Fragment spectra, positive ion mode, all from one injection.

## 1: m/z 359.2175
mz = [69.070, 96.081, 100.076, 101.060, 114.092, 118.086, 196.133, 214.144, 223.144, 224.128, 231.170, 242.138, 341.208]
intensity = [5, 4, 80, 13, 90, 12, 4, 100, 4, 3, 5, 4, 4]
assignment = ["C5H9+", "C6H10N+", "C5H10NO+", "C5H9O2+", "C6H12NO+", "C5H12NO2+", "", "C11H20NO3+ (C6H11NO3 lost)", "C12H19N2O2+ (C5H12O4 lost)", "", "C11H23N2O3+ (C6H8O3 lost)", "", ""]
-> Ion C17H31N2O6+, likely [M+H]+ of C17H30N2O6; structure open. Class: Carboxylic acids and derivatives. Retention time: 3.3 min.
Candidates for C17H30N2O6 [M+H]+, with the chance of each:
  O=C(O)CCCCNC(=O)CCCCCNC(=O)CCCCC(=O)O (in silico): 0.17
  something else: 0.83

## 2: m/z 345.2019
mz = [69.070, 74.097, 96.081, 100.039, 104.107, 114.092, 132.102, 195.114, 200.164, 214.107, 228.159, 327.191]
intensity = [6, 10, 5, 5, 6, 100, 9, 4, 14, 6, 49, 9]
assignment = ["C5H9+", "C4H12N+", "C6H10N+", "C4H6NO2+", "C5H14NO+", "C6H12NO+", "C6H14NO2+", "", "C11H22NO2+ (C5H7NO4 lost)", "C10H16NO4+ (C6H13NO2 lost)", "C12H22NO3+ (C4H7NO3 lost)", "C16H27N2O5+ (H2O lost)"]
-> Ion C16H29N2O6+, likely [M+H]+ of C16H28N2O6; structure open. Retention time: 3.3 min.
Candidates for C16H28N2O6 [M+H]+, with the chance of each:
  O=C(O)CCCCCNC(=O)CCCCCNC(=O)CCC(=O)O (in silico): 0.14
  O=C(O)CCCCCNC(=O)CCC(=O)NCCCCCC(=O)O: 0.13
  something else: 0.73

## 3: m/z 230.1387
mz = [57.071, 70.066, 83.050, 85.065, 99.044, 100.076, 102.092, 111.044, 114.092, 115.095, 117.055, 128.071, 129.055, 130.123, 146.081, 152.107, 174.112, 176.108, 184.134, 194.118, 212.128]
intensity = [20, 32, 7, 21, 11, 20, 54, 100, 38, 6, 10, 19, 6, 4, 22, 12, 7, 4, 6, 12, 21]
assignment = ["C4H9+ (C7H11NO4 lost)", "C4H8N+ (C7H12O4 lost)", "C5H7O+ (C6H13NO3 lost)", "C5H9O+ (C6H11NO3 lost)", "C5H7O2+ (C6H13NO2 lost)", "C5H10NO+ (C6H10O3 lost)", "C5H12NO+ (C6H8O3 lost)", "C6H7O2+ (C5H13NO2 lost)", "C6H12NO+ (C5H8O3 lost)", "", "C5H9O3+ (C6H11NO lost)", "C6H10NO2+ (C5H10O2 lost)", "C6H9O3+ (C5H11NO lost)", "", "C6H12NO3+ (C5H8O lost)", "C9H14NO+ (C2H6O3 lost)", "C8H16NO3+ (C3H4O lost)", "C11H14NO+ (3 H2O lost)", "C10H18NO2+ (CH2O2 lost)", "C11H16NO2+ (2 H2O lost)", ""]
-> Ion C11H20NO4+, likely [M+H]+ of C11H19NO4; structure open. Retention time: 3.3 min.

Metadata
Source given for the study: environmental samples
Mass spectrometer: Q Exactive
Preparation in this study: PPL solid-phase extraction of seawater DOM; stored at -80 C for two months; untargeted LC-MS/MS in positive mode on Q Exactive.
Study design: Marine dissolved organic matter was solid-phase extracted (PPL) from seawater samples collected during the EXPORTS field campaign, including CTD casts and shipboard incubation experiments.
Depth: 5m
Time: start (T0)
Setting: shipboard incubation experiment
Material: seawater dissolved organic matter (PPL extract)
Method: LC-MS/MS positive mode, Q Exactive
Dataset: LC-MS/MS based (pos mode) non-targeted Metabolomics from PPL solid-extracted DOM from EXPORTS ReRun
